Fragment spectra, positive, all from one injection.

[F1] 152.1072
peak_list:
  79.055: 0.19  # C6H7+ (C3H7NO lost)
  81.071: 0.15  # C6H9+ (C3H5NO lost)
  93.071: 0.25  # C7H9+ (C2H5NO lost)
  95.050: 0.52  # C6H7O+ (C3H7N lost)
  107.050: 0.15  # C7H7O+ (C2H7N lost)
  107.086: 0.27  # C8H11+ (CH3NO lost)
  108.045: 0.13  # C6H6NO+ (C3H8 lost)
  109.065: 0.23  # C7H9O+ (C2H5N lost)
  111.045: 0.13
  111.081: 0.12  # C7H11O+ (C2H3N lost)
  125.060: 0.11
  134.060: 0.13
  135.081: 0.24  # C9H11O+ (NH3 lost)
  152.107: 1.00  # precursor
What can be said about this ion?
The ion is C9H14NO+. It comes off at 349 s.

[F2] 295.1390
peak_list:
  61.029: 0.08  # C2H5O2+
  69.034: 0.14  # C4H5O+
  69.071: 0.10  # C5H9+
  73.029: 0.04  # C3H5O2+
  81.034: 0.05  # C5H5O+
  85.029: 1.00  # C4H5O2+
  86.032: 0.05
  87.081: 0.19  # C5H11O+
  91.040: 0.06  # C3H7O3+
  97.029: 0.22  # C5H5O2+
  99.045: 0.04  # C5H7O2+
  109.029: 0.07  # C6H5O2+
  127.039: 0.25  # C6H7O3+
  145.050: 0.28  # C6H9O4+
What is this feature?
C12H23O8+; most likely C12H22O8 as [M+H]+. No structure assigned. It comes off at 349 s.

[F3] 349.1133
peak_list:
  69.034: 0.36  # C4H5O+
  70.066: 0.30
  81.034: 0.45  # C5H5O+
  85.029: 1.00  # C4H5O2+
  97.029: 0.35  # C5H5O2+
  99.045: 0.23  # C5H7O2+
  107.050: 0.10  # C7H7O+
  109.029: 0.29  # C6H5O2+
  127.039: 0.64  # C6H7O3+
  153.055: 0.22  # C8H9O3+
  173.045: 0.14  # C7H9O5+
  187.061: 0.97  # C8H11O5+
  188.065: 0.12
  188.107: 0.21
Identity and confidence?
Best formula C14H20O10 as [M+H]+; not identified further. It comes off at 350 s.

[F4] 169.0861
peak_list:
  85.029: 0.04  # C4H5O2+ (C5H8O lost)
  125.060: 1.00  # C7H9O2+ (C2H4O lost)
  126.063: 0.11
  151.076: 0.10  # C9H11O2+ (H2O lost)
  169.086: 0.72  # precursor
Best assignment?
The ion is C9H13O3+. It comes off at 350 s.

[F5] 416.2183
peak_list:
  70.066: 1.00  # C4H8N+
  72.082: 0.09  # C4H10N+
  86.097: 0.22  # C5H12N+
  98.061: 0.05  # C5H8NO+
  107.050: 0.60  # C7H7O+
  108.053: 0.05
  116.071: 0.10  # C5H10NO2+
  126.055: 0.05  # C6H8NO2+
  137.060: 0.06  # C8H9O2+
  176.107: 0.33  # C11H14NO+
  213.124: 0.26  # C10H17N2O3+
  247.130: 0.06  # C10H19N2O5+
  310.176: 0.18
  416.220: 0.66  # precursor
What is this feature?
C22H30N3O5+; most likely C22H29N3O5 as [M+H]+. No structure assigned. Class: Carboxylic acids and derivatives. It comes off at 352 s.

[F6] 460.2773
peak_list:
  72.082: 0.56  # C4H10N+
  84.045: 0.21  # C4H6NO+
  86.097: 1.00  # C5H12N+
  101.072: 0.11  # C4H9N2O+
  107.050: 0.17  # C7H7O+
  129.103: 0.12  # C6H13N2O+
  130.050: 0.45  # C5H8NO3+
  145.061: 0.13  # C5H9N2O3+
  147.077: 0.64  # C5H11N2O3+
  183.113: 0.18  # C9H15N2O2+
  187.145: 0.11  # C9H19N2O2+
  260.161: 0.42  # C11H22N3O4+
  296.196: 0.16
  460.276: 0.41  # precursor
What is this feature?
C20H38N5O7+; most likely C20H37N5O7 as [M+H]+. No structure assigned. It comes off at 352 s.

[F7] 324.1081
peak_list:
  85.029: 0.99  # C4H5O2+
  102.056: 0.28  # C4H8NO2+
  120.066: 0.26  # C4H10NO3+
  127.039: 0.43  # C6H7O3+
  137.060: 0.38  # C8H9O2+
  145.050: 0.45  # C6H9O4+
  145.085: 0.34
  148.112: 1.00  # C10H14N+
  159.044: 0.63  # C10H7O2+
  163.061: 0.51  # C6H11O5+
  172.097: 0.34  # C8H14NO3+
  179.071: 0.42  # C10H11O3+
  245.165: 0.56
  324.109: 0.45  # precursor
Which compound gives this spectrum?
The ion is C15H18NO7+. It comes off at 352 s.

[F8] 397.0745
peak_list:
  85.029: 0.04  # C4H5O2+
  97.029: 0.02  # C5H5O2+
  105.019: 0.03  # C3H5O4+
  127.039: 0.03  # C6H7O3+
  145.049: 0.02  # C6H9O4+
  149.021: 0.18  # C6H6NaO3+
  189.055: 0.02  # C11H9O3+
  217.050: 0.03  # C12H9O4+
  227.053: 0.02  # C8H12NaO6+
  271.042: 0.02
  311.074: 0.07  # C12H16NaO8+ (C3H2O3 lost)
  353.085: 0.13
  354.088: 0.02
  397.075: 1.00  # precursor
Best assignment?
C15H18NaO11+; most likely C15H18O11 as [M+Na]+. No structure assigned. Class: Organooxygen compounds. It comes off at 354 s.
Ranked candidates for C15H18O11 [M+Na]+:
- 0.10 Cc1occc(=O)c1OC1OC(COC(=O)CC(=O)O)C(O)C(O)C1O (in silico)
- 0.90 something else

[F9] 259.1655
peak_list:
  84.081: 0.57  # C5H10N+
  101.060: 0.05  # C5H9O2+
  126.092: 1.00  # C7H12NO+
  127.095: 0.09
  143.118: 0.04  # C7H15N2O+
  189.124: 0.13  # C8H17N2O3+ (C4H6O lost)
  241.155: 0.08  # C12H21N2O3+ (H2O lost)
  259.166: 0.06  # precursor
Best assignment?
C12H23N2O4+; most likely C12H22N2O4 as [M+H]+. No structure assigned. It comes off at 354 s.
Ranked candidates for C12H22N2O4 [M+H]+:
- 0.20 CCCC(=O)NC(CCCCNC(C)=O)C(=O)O (in silico)
- 0.04 CCCC(=O)NCCCCC(NC(C)=O)C(=O)O (in silico)
- 0.76 something else

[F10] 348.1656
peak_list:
  69.034: 0.15  # C4H5O+
  81.034: 0.14  # C5H5O+
  84.082: 0.09
  85.029: 0.48  # C4H5O2+
  91.055: 0.09  # C7H7+
  97.029: 0.12  # C5H5O2+
  99.044: 0.08  # C5H7O2+
  127.039: 0.21  # C6H7O3+
  137.060: 0.37  # C8H9O2+
  145.050: 0.08  # C6H9O4+
  151.076: 1.00  # C9H11O2+
  152.079: 0.12
  169.086: 0.22  # C9H13O3+
  187.060: 0.27  # C8H11O5+
What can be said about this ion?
The ion is C15H26NO8+. Class: Organooxygen compounds. It comes off at 354 s.

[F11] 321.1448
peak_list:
  70.066: 1.00  # C4H8N+
  71.069: 0.05
  72.082: 0.12  # C4H10N+
  91.055: 0.06  # C7H7+
  107.050: 1.00  # C7H7O+
  108.053: 0.08
  120.081: 0.17  # C8H10N+
  144.102: 0.10  # C7H14NO2+
  215.140: 0.69
  216.143: 0.09
  267.113: 0.08
  285.124: 0.10
  303.134: 0.13  # C16H19N2O4+ (H2O lost)
  304.175: 0.05
Which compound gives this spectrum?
The ion is C16H21N2O5+. It comes off at 355 s.

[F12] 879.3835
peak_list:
  84.045: 0.12  # C4H6NO+
  126.055: 0.27  # C6H8NO2+
  128.071: 0.62  # C6H10NO2+
  138.055: 1.00  # C7H8NO2+
  144.066: 0.18  # C6H10NO3+
  144.102: 0.33  # C7H14NO2+
  168.066: 0.28  # C8H10NO3+
  173.092: 0.18  # C7H13N2O3+
  186.077: 0.18  # C8H12NO4+
  191.103: 0.48  # C7H15N2O4+
  320.146: 0.20  # C12H22N3O7+
  329.171: 0.13  # C15H25N2O6+
  676.305: 0.29
  879.385: 0.69  # precursor
Best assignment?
C36H59N6O19+; most likely C36H58N6O19 as [M+H]+. No structure assigned. Class: Carboxylic acids and derivatives. It comes off at 356 s.
Ranked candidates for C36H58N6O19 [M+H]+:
- 0.17 CC(=O)NC1C(OC2C3COC(O3)C(NC(C)=O)C2OC(C)C(=O)NC(C(=O)NC(CCC(=O)NC(CCCC(N)C(=O)O)C(=O)O)C(=O)O)C(C)C)OC(CO)C(O)C1O (in silico)
- 0.83 something else

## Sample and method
Source: Cyrtopodium glutiniferum
Instrument: Q Exactive Plus
Preparation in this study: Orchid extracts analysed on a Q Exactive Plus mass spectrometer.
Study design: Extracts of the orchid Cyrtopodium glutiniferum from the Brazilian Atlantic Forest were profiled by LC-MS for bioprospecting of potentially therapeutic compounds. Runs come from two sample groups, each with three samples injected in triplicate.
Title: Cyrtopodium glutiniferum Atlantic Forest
